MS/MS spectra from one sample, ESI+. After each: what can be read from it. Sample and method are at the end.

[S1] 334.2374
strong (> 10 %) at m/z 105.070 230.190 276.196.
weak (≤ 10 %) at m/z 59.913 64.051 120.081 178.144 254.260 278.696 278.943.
Ion C20H32NO3+, likely [M+H]+ of C20H31NO3; structure open. Class: Carboxylic acids and derivatives. (p = 0.97). RT 4.6 min.
Peaks:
105.070: C8H9+
120.081: C8H10N+
178.144: C8H20NO3+ (loss of C12H12)
230.190: C16H24N+ (loss of C4H8O3)
276.196: C17H26NO2+ (loss of C3H6O)

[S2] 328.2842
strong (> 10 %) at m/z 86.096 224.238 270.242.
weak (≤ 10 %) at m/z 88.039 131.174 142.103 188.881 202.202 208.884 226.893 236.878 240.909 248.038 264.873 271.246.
Composition C19H38NO3+; not identified further. (p = 0.98). RT 5.1 min.
Peaks:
86.096: C5H12N+
224.238: C15H30N+ (loss of C4H8O3)
270.242: C16H32NO2+ (loss of C3H6O)

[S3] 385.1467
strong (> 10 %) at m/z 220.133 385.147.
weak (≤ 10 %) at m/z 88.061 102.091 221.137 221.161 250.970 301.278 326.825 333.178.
Not annotated. RT 2.7 min.

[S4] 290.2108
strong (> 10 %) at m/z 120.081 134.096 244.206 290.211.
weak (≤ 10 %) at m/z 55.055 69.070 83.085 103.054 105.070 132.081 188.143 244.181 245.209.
Composition C18H28NO2+; not identified further. Class: Carboxylic acids and derivatives. (p = 1.00). RT 4.9 min.
Peaks:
69.070: C5H9+
83.085: C6H11+
105.070: C8H9+ (loss of C10H19NO2)
120.081: C8H10N+ (loss of C10H18O2)
132.081: C9H10N+ (loss of C9H18O2)
134.096: C9H12N+ (loss of C9H16O2)
244.206: C17H26N+ (loss of CH2O2)
290.211: C18H28NO2+ (precursor)

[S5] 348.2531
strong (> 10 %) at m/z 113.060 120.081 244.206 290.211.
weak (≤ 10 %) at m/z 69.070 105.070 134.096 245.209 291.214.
Composition C21H34NO3+; not identified further. Class: Carboxylic acids and derivatives. (p = 0.99). RT 4.9 min.
Peaks:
113.060: C6H9O2+
120.081: C8H10N+
244.206: C17H26N+ (loss of C4H8O3)
290.211: C18H28NO2+ (loss of C3H6O)

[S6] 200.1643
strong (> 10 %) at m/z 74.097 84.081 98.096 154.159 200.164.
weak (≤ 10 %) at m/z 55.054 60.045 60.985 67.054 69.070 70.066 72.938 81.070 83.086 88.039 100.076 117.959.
Ion C11H22NO2+, likely [M+H]+ of C11H21NO2; structure open. Class: Carboxylic acids and derivatives. (p = 0.77). RT 4.1 min.
Peaks:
55.054: C4H7+ (loss of C7H15NO2)
60.045: C2H6NO+ (loss of C9H16O)
67.054: C5H7+ (loss of C6H15NO2)
69.070: C5H9+ (loss of C6H13NO2)
70.066: C4H8N+ (loss of C7H14O2)
74.097: C4H12N+ (loss of C7H10O2)
81.070: C6H9+ (loss of C5H13NO2)
83.086: C6H11+ (loss of C5H11NO2)
84.081: C5H10N+ (loss of C6H12O2)
88.039: C3H6NO2+ (loss of C8H16)
98.096: C6H12N+ (loss of C5H10O2)
100.076: C5H10NO+ (loss of C6H12O)
154.159: C10H20N+ (loss of CH2O2)
200.164: C11H22NO2+ (precursor)
Ranked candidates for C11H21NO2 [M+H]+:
CC(C)=CCCC(C)CNCC(=O)O 0.15
CCCCCC=CCC(NC)C(=O)O (in silico) 0.03
none of these 0.82

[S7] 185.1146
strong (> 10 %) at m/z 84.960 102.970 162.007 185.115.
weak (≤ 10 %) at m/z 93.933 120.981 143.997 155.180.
No confident match or formula. RT 3.0 min.

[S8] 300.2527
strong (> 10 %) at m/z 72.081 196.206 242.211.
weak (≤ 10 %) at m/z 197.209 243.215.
Ion C17H34NO3+, likely [M+H]+ of C17H33NO3; structure open. Class: Carboxylic acids and derivatives. (p = 0.97). RT 4.4 min.
Peaks:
72.081: C4H10N+
196.206: C13H26N+ (loss of C4H8O3)
242.211: C14H28NO2+ (loss of C3H6O)

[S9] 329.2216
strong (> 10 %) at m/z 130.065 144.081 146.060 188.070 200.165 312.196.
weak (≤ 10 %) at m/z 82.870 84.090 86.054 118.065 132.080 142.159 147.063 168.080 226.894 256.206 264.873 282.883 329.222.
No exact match. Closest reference: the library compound, CCCCCCCC(C)NC(Cc1c[nH]c2ccccc12)C(=O)O ([M+H]+ 331.2380), shifted by -2.0157 (-H2). Formula C20H28N2O2, [M+H]+. Treat the relationship as a lead only. RT 4.9 min.
Peaks:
118.065: C8H8N+
130.065: C9H8N+ (loss of C11H21NO2)
132.080: C9H10N+ (loss of C11H19NO2)
142.159: C9H20N+ (loss of C11H9NO2)
144.081: C10H10N+ (loss of C10H19NO2)
146.060: C9H8NO+ (loss of C11H21NO)
188.070: C11H10NO2+ (loss of C9H19N)
200.165: C11H22NO2+ (loss of C9H7N)
312.196: C20H26NO2+ (loss of NH3)
329.222: C20H29N2O2+ (precursor)

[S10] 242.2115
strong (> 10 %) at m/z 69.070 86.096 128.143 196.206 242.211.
Ion C14H28NO2+, likely [M+H]+ of C14H27NO2; structure open. (p = 0.90). RT 4.3 min.
Peaks:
69.070: C5H9+ (loss of C9H19NO2)
86.096: C5H12N+ (loss of C9H16O2)
128.143: C8H18N+ (loss of C6H10O2)
196.206: C13H26N+ (loss of CH2O2)
242.211: C14H28NO2+ (precursor)

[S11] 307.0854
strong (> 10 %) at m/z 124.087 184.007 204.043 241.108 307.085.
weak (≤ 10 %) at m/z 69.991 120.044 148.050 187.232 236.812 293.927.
Ion C13H15N4O3S+, likely [M+H]+ of C13H14N4O3S; structure open. (p = 0.94). RT 2.3 min.
Peaks:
69.991: C2NO2+
120.044: C7H6NO+ (loss of C6H9N3O2S)
124.087: C6H10N3+ (loss of C7H5NO3S)
148.050: C7H6N3O+ (loss of C6H9NO2S)
184.007: C7H6NO3S+ (loss of C6H9N3)
241.108: C13H13N4O+ (loss of H2O2S)
307.085: C13H15N4O3S+ (precursor)
Ranked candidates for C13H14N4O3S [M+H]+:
Cc1cc(C)nc(NS(=O)(=O)c2ccc(NC=O)cc2)n1 0.45
formylsulfamethin, Cc1cc(NS(=O)(=O)c2ccc(NC=O)cc2)nc(C)n1 0.11
C=Nc1ccc(S(=O)(=O)Nc2nc(C)cc(C)n2)cc1O (in silico) 0.03
none of these 0.41

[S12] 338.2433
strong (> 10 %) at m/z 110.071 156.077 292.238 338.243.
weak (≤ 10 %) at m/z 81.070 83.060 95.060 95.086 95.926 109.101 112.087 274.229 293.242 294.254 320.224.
Level 3: related to the [M+H]+ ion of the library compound, CCCCCCCCC(C)NC(Cc1cnc[nH]1)C(=O)O, with +C2H2O (+42.0106 Da). Likely C18H31N3O3, observed as [M+H]+. RT 3.7 min.
Peaks:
83.060: C4H7N2+
95.060: C5H7N2+
110.071: C5H8N3+
112.087: C5H10N3+
156.077: C6H10N3O2+ (loss of C12H22O)
292.238: C17H30N3O+ (loss of CH2O2)
294.254: C17H32N3O+ (loss of CO2)
338.243: C18H32N3O3+ (precursor)

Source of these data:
Organism or sample type: Homo sapiens
Instrument: Q Exactive
Method: C18 positive mode Q Exactive
Clinical group: sleep deprivation
Sampling clock time: 17:20
Extract: methanol-water (4:1)
Material: blood plasma
Time: Visit2
Dataset: ONR Primary - Human-Plasma
